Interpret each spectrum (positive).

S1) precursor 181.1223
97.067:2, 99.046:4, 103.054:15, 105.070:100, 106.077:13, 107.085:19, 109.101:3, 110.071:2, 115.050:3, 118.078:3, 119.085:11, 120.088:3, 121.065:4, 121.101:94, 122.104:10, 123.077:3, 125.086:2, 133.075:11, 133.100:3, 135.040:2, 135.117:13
Composition C11H17O2+; not identified further. Observed at 150 s.
Peak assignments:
103.054: C8H7+ loss of C3H10O2
105.070: C8H9+ loss of C3H8O2
106.077: C8H10+•
107.085: C8H11+ loss of C3H6O2
119.085: C9H11+ loss of C2H6O2

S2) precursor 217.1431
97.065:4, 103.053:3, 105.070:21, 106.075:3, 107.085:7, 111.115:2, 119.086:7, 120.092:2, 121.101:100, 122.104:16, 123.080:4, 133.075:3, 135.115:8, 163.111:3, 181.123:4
Likely formula C11H20O4 ([M+H]+, ion C11H21O4+). Observed at 154 s.
Peak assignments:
97.065: C6H9O+ loss of C5H12O3
105.070: C8H9+ loss of C3H12O4
107.085: C8H11+ loss of C3H10O4
119.086: C9H11+ loss of C2H10O4
123.080: C8H11O+ loss of C3H10O3

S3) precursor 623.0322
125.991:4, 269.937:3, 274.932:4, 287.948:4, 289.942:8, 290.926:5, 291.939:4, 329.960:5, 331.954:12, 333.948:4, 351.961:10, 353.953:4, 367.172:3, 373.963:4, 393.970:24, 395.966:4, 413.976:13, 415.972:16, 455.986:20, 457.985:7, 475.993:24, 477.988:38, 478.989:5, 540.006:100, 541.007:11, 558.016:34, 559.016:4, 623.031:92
No confident match or formula. Observed at 161 s.

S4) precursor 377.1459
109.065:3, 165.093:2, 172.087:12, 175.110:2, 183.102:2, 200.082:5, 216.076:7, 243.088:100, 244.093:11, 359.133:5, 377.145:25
Riboflavin, Cc1cc2nc3c(=O)[nH]c(=O)nc-3n(CC(O)C(O)C(O)CO)c2cc1C; C17H20N4O6, [M+H]+. No standard was run. Observed at 161 s.
Ranked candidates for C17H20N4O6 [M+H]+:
Riboflavin, Cc1cc2nc3c(=O)[nH]c(=O)nc-3n(CC(O)C(O)C(O)CO)c2cc1C, p=92%
something else, p=8%
Peak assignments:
172.087: C10H10N3+
200.082: C11H10N3O+ loss of C6H11NO5
216.076: C11H10N3O2+ loss of C6H11NO4
243.088: C12H11N4O2+ (*n1c2nc(=O)[nH]c(=O)c-2nc2cc(C)c(C)cc21)
359.133: C17H19N4O5+ loss of H2O
377.145: C17H21N4O6+ precursor

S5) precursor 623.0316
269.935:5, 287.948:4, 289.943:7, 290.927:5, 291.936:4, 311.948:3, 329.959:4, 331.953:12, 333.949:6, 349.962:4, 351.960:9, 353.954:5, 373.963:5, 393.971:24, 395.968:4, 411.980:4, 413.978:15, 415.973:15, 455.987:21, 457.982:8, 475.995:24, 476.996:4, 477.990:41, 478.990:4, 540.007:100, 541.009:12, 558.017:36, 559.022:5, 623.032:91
No confident match or formula. Observed at 225 s.

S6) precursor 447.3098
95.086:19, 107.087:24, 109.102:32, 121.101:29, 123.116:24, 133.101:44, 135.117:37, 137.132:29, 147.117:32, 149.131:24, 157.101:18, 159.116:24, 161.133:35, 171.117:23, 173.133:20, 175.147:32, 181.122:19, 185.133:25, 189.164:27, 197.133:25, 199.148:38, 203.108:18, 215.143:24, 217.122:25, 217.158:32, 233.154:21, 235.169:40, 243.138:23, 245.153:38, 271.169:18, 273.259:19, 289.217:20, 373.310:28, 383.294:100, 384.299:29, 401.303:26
Composition C27H43O5+; not identified further. Observed at 309 s.
Peak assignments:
95.086: C7H11+
109.102: C8H13+
123.116: C9H15+
137.132: C10H17+
147.117: C11H15+
157.101: C12H13+
159.116: C12H15+
161.133: C12H17+
171.117: C13H15+
173.133: C13H17+
175.147: C13H19+
181.122: C11H17O2+
185.133: C14H17+
189.164: C14H21+
197.133: C15H17+
199.148: C15H19+
203.108: C13H15O2+
215.143: C15H19O+
217.122: C14H17O2+
217.158: C15H21O+
233.154: C15H21O2+
235.169: C15H23O2+
243.138: C16H19O2+
245.153: C16H21O2+
271.169: C18H23O2+ loss of C9H20O3
273.259: C20H33+ loss of C7H10O5
289.217: C19H29O2+ loss of C8H14O3
373.310: C25H41O2+ loss of C2H2O3
383.294: C26H39O2+ loss of CH2O2 + H2O
401.303: C26H41O3+ loss of CH2O2

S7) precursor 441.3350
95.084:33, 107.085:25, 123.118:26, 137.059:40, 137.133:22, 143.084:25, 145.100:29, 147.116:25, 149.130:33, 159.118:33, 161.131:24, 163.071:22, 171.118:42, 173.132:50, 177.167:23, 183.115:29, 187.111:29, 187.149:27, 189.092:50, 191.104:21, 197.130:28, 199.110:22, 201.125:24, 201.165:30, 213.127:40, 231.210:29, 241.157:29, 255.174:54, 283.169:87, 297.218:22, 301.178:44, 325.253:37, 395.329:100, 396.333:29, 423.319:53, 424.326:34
Composition C29H45O3+; not identified further. Observed at 317 s.
Peak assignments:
95.084: C7H11+
107.085: C8H11+
137.059: C8H9O2+
137.133: C10H17+
147.116: C11H15+
171.118: C13H15+
173.132: C13H17+
187.111: C13H15O+
187.149: C14H19+
201.165: C15H21+
213.127: C15H17O+
231.210: C17H27+
255.174: C18H23O+ loss of C11H22O2
283.169: C19H23O2+ loss of C10H22O
301.178: C19H25O3+ loss of C10H20
325.253: C23H33O+ loss of C6H12O2
395.329: C28H43O+ loss of CH2O2

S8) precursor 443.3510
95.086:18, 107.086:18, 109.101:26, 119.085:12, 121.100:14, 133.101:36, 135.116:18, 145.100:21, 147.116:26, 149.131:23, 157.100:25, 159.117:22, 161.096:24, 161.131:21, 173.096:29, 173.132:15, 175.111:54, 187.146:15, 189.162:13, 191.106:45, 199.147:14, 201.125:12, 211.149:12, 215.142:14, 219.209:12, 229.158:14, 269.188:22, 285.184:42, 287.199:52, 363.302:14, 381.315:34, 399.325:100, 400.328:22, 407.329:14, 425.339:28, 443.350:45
Composition C29H47O3+; not identified further. Observed at 339 s.
Peak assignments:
95.086: C7H11+
107.086: C8H11+
109.101: C8H13+
119.085: C9H11+
147.116: C11H15+
157.100: C12H13+
159.117: C12H15+
161.096: C11H13O+
161.131: C12H17+
173.096: C12H13O+
173.132: C13H17+
191.106: C12H15O2+
211.149: C16H19+
215.142: C15H19O+
219.209: C16H27+
229.158: C16H21O+
269.188: C19H25O+ loss of C10H22O2
285.184: C19H25O2+ loss of C10H22O
287.199: C19H27O2+ loss of C10H20O
381.315: C27H41O+ loss of C2H6O2
399.325: C27H43O2+ loss of C2H4O
407.329: C29H43O+ loss of 2 H2O
425.339: C29H45O2+ loss of H2O
443.350: C29H47O3+ precursor

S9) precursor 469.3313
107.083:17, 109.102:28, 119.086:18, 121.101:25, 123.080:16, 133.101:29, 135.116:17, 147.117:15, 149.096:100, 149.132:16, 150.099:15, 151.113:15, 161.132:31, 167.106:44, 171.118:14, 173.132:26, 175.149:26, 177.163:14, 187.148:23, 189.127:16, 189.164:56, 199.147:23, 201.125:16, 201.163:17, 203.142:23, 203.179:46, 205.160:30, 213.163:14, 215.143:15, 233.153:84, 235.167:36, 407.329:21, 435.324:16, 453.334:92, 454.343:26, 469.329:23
Composition C30H45O4+; not identified further. Observed at 356 s.
Peak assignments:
109.102: C8H13+
119.086: C9H11+
123.080: C8H11O+
147.117: C11H15+
149.096: C10H13O+
149.132: C11H17+
161.132: C12H17+
167.106: C10H15O2+
171.118: C13H15+
173.132: C13H17+
175.149: C13H19+
177.163: C13H21+
187.148: C14H19+
189.127: C13H17O+
189.164: C14H21+
201.163: C15H21+
203.142: C14H19O+
203.179: C15H23+
213.163: C16H21+
215.143: C15H19O+
233.153: C15H21O2+
407.329: C29H43O+ loss of CH2O3
469.329: C30H45O4+ precursor

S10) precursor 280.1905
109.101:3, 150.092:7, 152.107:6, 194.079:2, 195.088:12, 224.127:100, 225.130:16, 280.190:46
Likely formula C16H25NO3 ([M+H]+, ion C16H26NO3+). Observed at 358 s.
Peak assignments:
150.092: C9H12NO+ loss of C7H14O2
152.107: C9H14NO+ loss of C7H12O2
224.127: C12H18NO3+ loss of C4H8
280.190: C16H26NO3+ precursor

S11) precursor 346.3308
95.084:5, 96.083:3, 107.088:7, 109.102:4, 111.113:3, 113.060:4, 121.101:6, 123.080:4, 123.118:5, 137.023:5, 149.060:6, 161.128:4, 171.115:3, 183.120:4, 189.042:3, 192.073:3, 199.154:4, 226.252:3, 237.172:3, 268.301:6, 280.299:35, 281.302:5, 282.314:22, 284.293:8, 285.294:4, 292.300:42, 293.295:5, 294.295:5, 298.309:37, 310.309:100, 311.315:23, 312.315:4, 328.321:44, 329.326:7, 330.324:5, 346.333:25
Likely formula C20H43NO3 ([M+H]+, ion C20H44NO3+). Observed at 363 s.
Peak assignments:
268.301: C18H38N+ loss of C2H6O3
280.299: C19H38N+ loss of CH6O3
282.314: C19H40N+ loss of CH2O2 + H2O
284.293: C18H38NO+ loss of C2H6O2
292.300: C20H38N+ loss of 3 H2O
298.309: C19H40NO+ loss of CH4O2
310.309: C20H40NO+ loss of 2 H2O
328.321: C20H42NO2+ loss of H2O
346.333: C20H44NO3+ precursor

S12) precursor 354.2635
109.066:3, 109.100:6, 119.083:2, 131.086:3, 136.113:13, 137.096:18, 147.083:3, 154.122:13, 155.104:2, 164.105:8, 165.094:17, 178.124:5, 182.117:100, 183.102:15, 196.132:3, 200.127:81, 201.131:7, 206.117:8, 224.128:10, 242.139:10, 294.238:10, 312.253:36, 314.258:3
Composition C20H36NO4+; not identified further. Observed at 366 s.
Peak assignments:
109.100: C8H13+
136.113: C9H14N+
137.096: C9H13O+
154.122: C9H16NO+
182.117: C10H16NO2+ loss of C10H20O2
183.102: C10H15O3+ loss of C10H21NO
200.127: C10H18NO3+ loss of C10H18O
224.128: C12H18NO3+ loss of C8H18O
242.139: C12H20NO4+ loss of C8H16
312.253: C18H34NO3+ loss of C2H2O

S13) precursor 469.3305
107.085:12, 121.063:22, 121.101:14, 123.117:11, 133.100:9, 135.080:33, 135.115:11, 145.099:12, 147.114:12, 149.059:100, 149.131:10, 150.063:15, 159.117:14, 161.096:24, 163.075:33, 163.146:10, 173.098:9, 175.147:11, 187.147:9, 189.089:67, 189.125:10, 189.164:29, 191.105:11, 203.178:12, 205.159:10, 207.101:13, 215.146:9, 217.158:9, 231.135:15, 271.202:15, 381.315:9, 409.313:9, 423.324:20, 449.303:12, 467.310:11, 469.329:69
Likely formula C30H44O4 ([M+H]+, ion C30H45O4+). Observed at 389 s.
Ranked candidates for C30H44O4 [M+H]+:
3-oxoglycyrrhetinic acid, CC1(C(=O)O)CCC2(C)CCC3(C)C(=CC(=O)C4C5(C)CCC(=O)C(C)(C)C5CCC43C)C2C1, p=35%
CC1CCC2(C(=O)O)CCC3(C)C(=CC(=O)C4C5(C)CCC(=O)C(C)(C)C5CCC43C)C2C1C, p=6%
CC1(C(=O)O)CCC2(C)CCC3(C)C(=CC(=O)C4C5(C)CC6OC6C(C)(C)C5CCC43C)C2C1, p=4%
CC1(C)CCC2(C(=O)O)CCC3(C)C(=CC(=O)C4C5(C)CCC(=O)C(C)(C)C5CCC43C)C2C1, p=4%
CC1(C(=O)O)CCC2(C)CCC3(C)C(=CC(=O)C4C5(C)C(O)C=CC(C)(C)C5CCC43C)C2C1, p=3%
something else, p=48%
Peak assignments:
107.085: C8H11+
123.117: C9H15+
135.080: C9H11O+
149.059: C9H9O2+
159.117: C12H15+
161.096: C11H13O+
163.075: C10H11O2+
175.147: C13H19+
187.147: C14H19+
189.164: C14H21+
205.159: C14H21O+
207.101: C12H15O3+
217.158: C15H21O+
381.315: C27H41O+ loss of C3H4O3
423.324: C29H43O2+ loss of CH2O2
469.329: C30H45O4+ precursor

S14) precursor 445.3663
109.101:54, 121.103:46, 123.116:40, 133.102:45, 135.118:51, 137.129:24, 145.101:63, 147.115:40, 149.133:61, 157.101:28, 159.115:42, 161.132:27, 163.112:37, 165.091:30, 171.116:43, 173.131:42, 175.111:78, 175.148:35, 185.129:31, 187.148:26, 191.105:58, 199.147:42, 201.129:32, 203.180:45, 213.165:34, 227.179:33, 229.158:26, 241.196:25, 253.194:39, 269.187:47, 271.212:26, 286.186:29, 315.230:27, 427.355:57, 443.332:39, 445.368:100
Composition C29H49O3+; not identified further. Observed at 398 s.
Ranked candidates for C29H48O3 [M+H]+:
C=C1C(=CC=C2CCCC3(C)C2CCC3C(C)CCCC(O)(CC)CC)CC(O)CC1O, p=6%
C=C1C(=CC=C2CCCC3(C)C2CCC3C(C)CCCC(C)(C)O)CC(O)C(C)(C)C1O, p=5%
something else, p=89%
Peak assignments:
109.101: C8H13+
123.116: C9H15+
149.133: C11H17+
157.101: C12H13+
161.132: C12H17+
163.112: C11H15O+
165.091: C10H13O2+
171.116: C13H15+
173.131: C13H17+
175.111: C12H15O+
175.148: C13H19+
187.148: C14H19+
199.147: C15H19+
203.180: C15H23+
227.179: C17H23+
229.158: C16H21O+
427.355: C29H47O2+ loss of H2O
445.368: C29H49O3+ precursor

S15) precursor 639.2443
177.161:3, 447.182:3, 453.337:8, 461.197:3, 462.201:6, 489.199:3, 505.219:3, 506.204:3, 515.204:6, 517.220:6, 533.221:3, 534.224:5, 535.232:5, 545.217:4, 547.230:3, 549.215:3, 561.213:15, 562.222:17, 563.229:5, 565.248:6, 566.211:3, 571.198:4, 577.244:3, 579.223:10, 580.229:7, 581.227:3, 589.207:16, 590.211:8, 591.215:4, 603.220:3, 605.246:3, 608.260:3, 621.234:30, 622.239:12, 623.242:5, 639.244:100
Likely formula C35H34N4O8 ([M+H]+, ion C35H35N4O8+). Observed at 399 s.
Peak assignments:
462.201: C26H28N3O5+ loss of C9H7NO3
489.199: C23H29N4O8+ loss of C12H6
506.204: C28H30N2O7+•
515.204: C31H31O7+ loss of C4H4N4O
533.221: C32H29N4O4+ loss of C3H6O4
549.215: C32H29N4O5+ loss of C3H6O3
561.213: C33H29N4O5+ loss of C2H6O3
563.229: C33H31N4O5+ loss of C2H4O3
571.198: C34H27N4O5+ loss of CH8O3
577.244: C34H33N4O5+ loss of CH2O3
579.223: C33H31N4O6+ loss of C2H4O2
580.229: C33H32N4O6+•
581.227: C34H33N2O7+ loss of CH2N2O
589.207: C34H29N4O6+ loss of CH6O2
621.234: C35H33N4O7+ loss of H2O
639.244: C35H35N4O8+ precursor

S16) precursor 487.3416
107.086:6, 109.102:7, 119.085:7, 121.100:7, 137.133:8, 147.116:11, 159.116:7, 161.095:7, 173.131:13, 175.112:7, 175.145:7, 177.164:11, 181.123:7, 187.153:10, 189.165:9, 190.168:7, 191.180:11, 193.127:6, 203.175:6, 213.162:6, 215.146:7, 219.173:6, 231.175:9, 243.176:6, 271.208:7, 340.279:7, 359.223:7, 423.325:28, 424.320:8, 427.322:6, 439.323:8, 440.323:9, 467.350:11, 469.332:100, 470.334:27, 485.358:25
Composition C30H47O5+; not identified further. Observed at 427 s.
Ranked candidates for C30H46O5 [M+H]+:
Quillaic acid, CC1(C)CCC2(C(=O)O)C(O)CC3(C)C(=CCC4C5(C)CCC(O)C(C)(C=O)C5CCC43C)C2C1, p=10%
actinidic acid, C=C1CCC2(C(=O)O)CCC3(C)C(=CCC4C5(C)CC(O)C(O)C(C)(CO)C5CCC43C)C2C1C, p=4%
something else, p=86%
Peak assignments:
107.086: C8H11+
109.102: C8H13+
119.085: C9H11+
137.133: C10H17+
147.116: C11H15+
159.116: C12H15+
161.095: C11H13O+
175.112: C12H15O+
177.164: C13H21+
181.123: C11H17O2+
191.180: C14H23+
219.173: C15H23O+
231.175: C16H23O+
359.223: C22H31O4+ loss of C8H16O
423.325: C29H43O2+ loss of CH2O2 + H2O
427.322: C28H43O3+ loss of C2H4O2
439.323: C29H43O3+ loss of CH4O2
469.332: C30H45O4+ loss of H2O

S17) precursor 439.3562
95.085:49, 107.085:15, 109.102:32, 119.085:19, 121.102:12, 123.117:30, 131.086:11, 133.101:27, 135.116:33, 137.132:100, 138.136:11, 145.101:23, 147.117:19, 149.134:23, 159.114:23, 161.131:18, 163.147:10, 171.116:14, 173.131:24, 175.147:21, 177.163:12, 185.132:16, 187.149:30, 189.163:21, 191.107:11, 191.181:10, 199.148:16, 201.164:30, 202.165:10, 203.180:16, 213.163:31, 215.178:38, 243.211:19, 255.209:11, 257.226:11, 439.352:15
Composition C30H47O2+; not identified further. Observed at 428 s.
Peak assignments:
95.085: C7H11+
107.085: C8H11+
109.102: C8H13+
119.085: C9H11+
123.117: C9H15+
131.086: C10H11+
137.132: C10H17+
147.117: C11H15+
163.147: C12H19+
171.116: C13H15+
185.132: C14H17+
187.149: C14H19+
189.163: C14H21+
191.107: C12H15O2+
199.148: C15H19+
201.164: C15H21+
203.180: C15H23+
213.163: C16H21+
215.178: C16H23+
243.211: C18H27+ loss of C12H20O2
257.226: C19H29+ loss of C11H18O2
439.352: C30H47O2+ precursor

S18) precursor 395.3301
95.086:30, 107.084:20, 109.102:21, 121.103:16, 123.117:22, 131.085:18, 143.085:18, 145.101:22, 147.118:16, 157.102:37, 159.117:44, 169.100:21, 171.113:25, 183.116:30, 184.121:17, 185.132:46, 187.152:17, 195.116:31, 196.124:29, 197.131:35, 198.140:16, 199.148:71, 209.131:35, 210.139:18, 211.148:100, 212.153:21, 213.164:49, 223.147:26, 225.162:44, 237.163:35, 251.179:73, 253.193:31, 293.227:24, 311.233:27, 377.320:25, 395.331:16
Composition C28H43O+; not identified further. Class: Steroids and steroid derivatives. Observed at 431 s.
Ranked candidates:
Cerevisterol, CC(C)C(C)C=CC(C)C1CCC2C3=CC(O)C4(O)CC(O)CCC4(C)C3CCC21C as [M+H-2H2O]+, p=16%
ergosta-5,7,22,24(28)-tetraen-3beta-ol, C=C(C=CC(C)C1CCC2C3=CC=C4CC(O)CCC4(C)C3CCC21C)C(C)C as [M+H]+, p=14%
2beta,3beta,12alpha-trihydroxyergosta-7,22-diene, CC(C)C(C)C=CC(C)C1CCC2C3=CCC4CC(O)C(O)CC4(C)C3CC(O)C21C as [M+H-2H2O]+, p=6%
something else, p=64%
Peak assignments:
95.086: C7H11+
123.117: C9H15+
131.085: C10H11+
143.085: C11H11+
159.117: C12H15+
169.100: C13H13+
183.116: C14H15+
185.132: C14H17+
195.116: C15H15+
196.124: C15H16+•
198.140: C15H18+•
199.148: C15H19+ loss of C13H24O
211.148: C16H19+ loss of C12H24O
213.164: C16H21+ loss of C12H22O
223.147: C17H19+ loss of C11H24O
225.162: C17H21+ loss of C11H22O
237.163: C18H21+ loss of C10H22O
251.179: C19H23+ loss of C9H20O
293.227: C22H29+ loss of C6H14O
377.320: C28H41+ loss of H2O
395.331: C28H43O+ precursor

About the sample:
Organism or sample type: Atta texana
Instrument: maXis
Study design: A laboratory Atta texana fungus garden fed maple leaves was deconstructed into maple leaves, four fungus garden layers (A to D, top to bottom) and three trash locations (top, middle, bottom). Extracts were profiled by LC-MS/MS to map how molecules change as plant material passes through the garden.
Material: fungus garden
Method: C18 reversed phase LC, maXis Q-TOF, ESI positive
Extract: dichloromethane-methanol (2:1)
Setting: fungus garden layer D
Title: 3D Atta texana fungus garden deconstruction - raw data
